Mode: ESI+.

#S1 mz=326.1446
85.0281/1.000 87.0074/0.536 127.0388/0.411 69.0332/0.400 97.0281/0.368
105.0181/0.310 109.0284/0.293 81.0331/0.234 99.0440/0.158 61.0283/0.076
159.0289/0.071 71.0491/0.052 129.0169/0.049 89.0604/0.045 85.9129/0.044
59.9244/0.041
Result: Ion C12H24NO9+, likely [M+NH4]+ of C12H20O9; structure open. Class: Organooxygen compounds. It comes off at 2.9 min.
Annotated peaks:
159.0289 C6H7O5+
127.0388 C6H7O3+
109.0284 C6H5O2+
105.0181 C3H5O4+
99.0440 C5H7O2+
97.0281 C5H5O2+
89.0604 C4H9O2+
87.0074 C3H3O3+
85.0281 C4H5O2+
81.0331 C5H5O+
71.0491 C4H7O+
69.0332 C4H5O+
61.0283 C2H5O2+
Ranked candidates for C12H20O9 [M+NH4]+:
CC(C)OC1OC(COC(=O)CC(=O)O)C(O)C(O)C1O (in silico) (0.15)
CCCOC1OC(COC(=O)CC(=O)O)C(O)C(O)C1O (in silico) (0.07)
not listed (0.78)

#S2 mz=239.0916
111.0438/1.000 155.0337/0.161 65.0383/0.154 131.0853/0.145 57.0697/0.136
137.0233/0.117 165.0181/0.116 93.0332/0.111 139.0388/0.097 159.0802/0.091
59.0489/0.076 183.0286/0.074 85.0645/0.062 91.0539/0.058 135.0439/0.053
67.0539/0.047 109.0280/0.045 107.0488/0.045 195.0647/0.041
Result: The ion is C12H15O5+. It comes off at 2.9 min.
Annotated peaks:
195.0647 C10H11O4+ loss of C2H4O
183.0286 C8H7O5+ loss of C4H8
165.0181 C8H5O4+ loss of C4H10O
159.0802 C11H11O+ loss of CH4O4
155.0337 C7H7O4+ loss of C5H8O
139.0388 C7H7O3+
137.0233 C7H5O3+
135.0439 C8H7O2+
131.0853 C10H11+
111.0438 C6H7O2+
109.0280 C6H5O2+
107.0488 C7H7O+
93.0332 C6H5O+
91.0539 C7H7+
85.0645 C5H9O+
67.0539 C5H7+
65.0383 C5H5+
59.0489 C3H7O+
57.0697 C4H9+

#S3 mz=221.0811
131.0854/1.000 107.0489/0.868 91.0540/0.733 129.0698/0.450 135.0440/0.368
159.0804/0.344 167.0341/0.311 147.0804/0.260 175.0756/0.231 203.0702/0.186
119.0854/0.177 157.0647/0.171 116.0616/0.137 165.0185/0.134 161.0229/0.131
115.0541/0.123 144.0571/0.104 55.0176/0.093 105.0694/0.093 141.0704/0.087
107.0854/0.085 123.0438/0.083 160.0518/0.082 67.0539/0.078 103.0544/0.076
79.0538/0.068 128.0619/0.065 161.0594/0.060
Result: The ion is C12H13O4+. It comes off at 2.9 min.
Annotated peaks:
203.0702 C12H11O3+ loss of H2O
175.0756 C11H11O2+ loss of CH2O2
167.0341 C8H7O4+ loss of C4H6
165.0185 C8H5O4+ loss of C4H8
161.0594 C10H9O2+ loss of C2H4O2
161.0229 C9H5O3+ loss of C3H8O
159.0804 C11H11O+ loss of CH2O3
157.0647 C11H9O+ loss of CH2O2 + H2O
147.0804 C10H11O+ loss of C2H2O3
144.0571 C10H8O+•
141.0704 C11H9+ loss of CH4O4
135.0440 C8H7O2+ loss of C4H6O2
131.0854 C10H11+ loss of C2H2O4
129.0698 C10H9+ loss of C2H4O4
123.0438 C7H7O2+ loss of C5H6O2
119.0854 C9H11+
116.0616 C9H8+•
115.0541 C9H7+
107.0854 C8H11+
107.0489 C7H7O+
105.0694 C8H9+
103.0544 C8H7+
91.0540 C7H7+
79.0538 C6H7+
67.0539 C5H7+
55.0176 C3H3O+

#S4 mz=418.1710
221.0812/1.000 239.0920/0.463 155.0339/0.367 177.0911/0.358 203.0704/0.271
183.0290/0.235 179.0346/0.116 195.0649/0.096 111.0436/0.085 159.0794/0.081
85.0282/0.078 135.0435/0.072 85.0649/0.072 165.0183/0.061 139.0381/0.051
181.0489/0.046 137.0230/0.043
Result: Ion C18H28NO10+, likely [M+NH4]+ of C18H24O10; structure open. It comes off at 2.9 min.
Annotated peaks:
221.0812 C12H13O4+
203.0704 C12H11O3+
195.0649 C10H11O4+
183.0290 C8H7O5+
181.0489 C9H9O4+
179.0346 C9H7O4+
177.0911 C11H13O2+
165.0183 C8H5O4+
159.0794 C11H11O+
155.0339 C7H7O4+
139.0381 C7H7O3+
137.0230 C7H5O3+
135.0435 C8H7O2+
111.0436 C6H7O2+
85.0649 C5H9O+
85.0282 C4H5O2+

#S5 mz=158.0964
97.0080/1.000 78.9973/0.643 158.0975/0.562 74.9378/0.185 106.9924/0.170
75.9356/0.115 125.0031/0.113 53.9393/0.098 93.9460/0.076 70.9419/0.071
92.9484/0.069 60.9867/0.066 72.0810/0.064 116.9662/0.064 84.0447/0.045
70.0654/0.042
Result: No confident match or formula. It comes off at 3.1 min.

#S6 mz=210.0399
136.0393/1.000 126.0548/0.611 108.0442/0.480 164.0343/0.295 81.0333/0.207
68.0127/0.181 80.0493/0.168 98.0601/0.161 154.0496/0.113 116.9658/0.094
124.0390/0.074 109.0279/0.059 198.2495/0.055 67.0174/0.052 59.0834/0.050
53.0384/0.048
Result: Ion C9H8NO5+, likely [M+H]+ of C9H7NO5; structure open. It comes off at 3.2 min.
Annotated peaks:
164.0343 C8H6NO3+ loss of CH2O2
154.0496 C7H8NO3+ loss of C2O2
136.0393 C7H6NO2+ loss of C2H2O3
126.0548 C6H8NO2+ loss of C3O3
124.0390 C6H6NO2+ loss of C3H2O3
109.0279 C6H5O2+
108.0442 C6H6NO+
81.0333 C5H5O+
80.0493 C5H6N+
68.0127 C3H2NO+
67.0174 C4H3O+
53.0384 C4H5+

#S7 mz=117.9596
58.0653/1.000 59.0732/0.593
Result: No confident match or formula. It comes off at 3.3 min.

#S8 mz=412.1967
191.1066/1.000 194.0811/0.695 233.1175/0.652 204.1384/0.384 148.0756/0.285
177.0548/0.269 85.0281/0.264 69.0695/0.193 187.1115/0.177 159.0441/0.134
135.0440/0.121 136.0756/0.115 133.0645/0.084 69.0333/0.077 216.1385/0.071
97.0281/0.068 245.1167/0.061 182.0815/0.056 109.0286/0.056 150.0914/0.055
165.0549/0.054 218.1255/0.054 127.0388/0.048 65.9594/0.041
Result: Ion C20H30NO8+, likely [M+H]+ of C20H29NO8; structure open. Class: Carboxylic acids and derivatives. It comes off at 3.4 min.
Annotated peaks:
245.1167 C15H17O3+
233.1175 C14H17O3+
216.1385 C14H18NO+
204.1384 C13H18NO+
194.0811 C10H12NO3+
191.1066 C12H15O2+
187.1115 C13H15O+
182.0815 C9H12NO3+
177.0548 C10H9O3+
165.0549 C9H9O3+
159.0441 C10H7O2+
150.0914 C9H12NO+
148.0756 C9H10NO+
136.0756 C8H10NO+
135.0440 C8H7O2+
133.0645 C9H9O+
127.0388 C6H7O3+
109.0286 C6H5O2+
97.0281 C5H5O2+
85.0281 C4H5O2+
69.0695 C5H9+
69.0333 C4H5O+

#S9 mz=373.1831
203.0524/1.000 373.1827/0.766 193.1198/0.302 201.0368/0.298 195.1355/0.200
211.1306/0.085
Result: Ion C16H30NaO8+, likely [M+Na]+ of C16H30O8; structure open. Class: Fatty Acyls. It comes off at 3.4 min.
Annotated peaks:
373.1827 C16H30NaO8+ (precursor)
211.1306 C10H20NaO3+
203.0524 C6H12NaO6+
201.0368 C6H10NaO6+
195.1355 C10H20NaO2+
193.1198 C10H18NaO2+

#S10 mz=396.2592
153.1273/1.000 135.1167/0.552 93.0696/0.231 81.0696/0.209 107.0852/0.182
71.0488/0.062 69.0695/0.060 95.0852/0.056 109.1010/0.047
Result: Ion C18H38NO8+, likely [M+NH4]+ of C18H34O8; structure open. It comes off at 3.4 min.
Annotated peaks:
153.1273 C10H17O+
135.1167 C10H15+
109.1010 C8H13+
107.0852 C8H11+
95.0852 C7H11+
93.0696 C7H9+
81.0696 C6H9+
71.0488 C4H7O+
69.0695 C5H9+

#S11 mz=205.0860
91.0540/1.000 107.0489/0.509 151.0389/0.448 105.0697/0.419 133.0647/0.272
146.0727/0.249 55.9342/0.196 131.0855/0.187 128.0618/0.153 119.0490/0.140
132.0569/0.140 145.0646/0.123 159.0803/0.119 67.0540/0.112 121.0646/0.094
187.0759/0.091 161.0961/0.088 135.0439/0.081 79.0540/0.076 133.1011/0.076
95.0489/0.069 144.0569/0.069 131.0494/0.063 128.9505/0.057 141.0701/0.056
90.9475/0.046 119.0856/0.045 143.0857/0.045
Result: The ion is C12H13O3+. It comes off at 3.4 min.
Annotated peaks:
187.0759 C12H11O2+ loss of H2O
161.0961 C11H13O+ loss of CO2
159.0803 C11H11O+ loss of CH2O2
151.0389 C8H7O3+ loss of C4H6
146.0727 C10H10O+•
145.0646 C10H9O+ loss of C2H4O2
143.0857 C11H11+ loss of CH2O3
141.0701 C11H9+ loss of CH2O2 + H2O
135.0439 C8H7O2+ loss of C4H6O
133.1011 C10H13+ loss of C2O3
133.0647 C9H9O+ loss of C3H4O2
132.0569 C9H8O+•
131.0855 C10H11+ loss of C2H2O3
131.0494 C9H7O+ loss of C3H6O2
128.0618 C10H8+•
121.0646 C8H9O+ loss of C4H4O2
119.0856 C9H11+ loss of C3H2O3
119.0490 C8H7O+ loss of C4H6O2
107.0489 C7H7O+ loss of C5H6O2
105.0697 C8H9+
95.0489 C6H7O+
91.0540 C7H7+
79.0540 C6H7+
67.0540 C5H7+

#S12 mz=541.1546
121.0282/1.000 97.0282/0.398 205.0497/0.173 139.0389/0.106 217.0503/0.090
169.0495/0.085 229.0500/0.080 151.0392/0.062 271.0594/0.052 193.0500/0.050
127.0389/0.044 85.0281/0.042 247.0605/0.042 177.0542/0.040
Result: The ion is C24H29O14+. It comes off at 3.5 min.
Annotated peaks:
271.0594 C15H11O5+
247.0605 C13H11O5+
229.0500 C13H9O4+
205.0497 C11H9O4+
193.0500 C10H9O4+
177.0542 C10H9O3+
169.0495 C8H9O4+
151.0392 C8H7O3+
139.0389 C7H7O3+
127.0389 C6H7O3+
121.0282 C7H5O2+
97.0282 C5H5O2+
85.0281 C4H5O2+

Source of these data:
Source: Piper
MS platform: Orbitrap ID-X
Preparation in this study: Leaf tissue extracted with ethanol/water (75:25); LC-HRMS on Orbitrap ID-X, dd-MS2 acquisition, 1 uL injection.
This injection: method: LC-HRMS Orbitrap ID-X, dd-MS2, 1 uL injection; material: leaf; extract: ethanol/water 75:25
Data set: Piper Plants LC-HRMS Screening
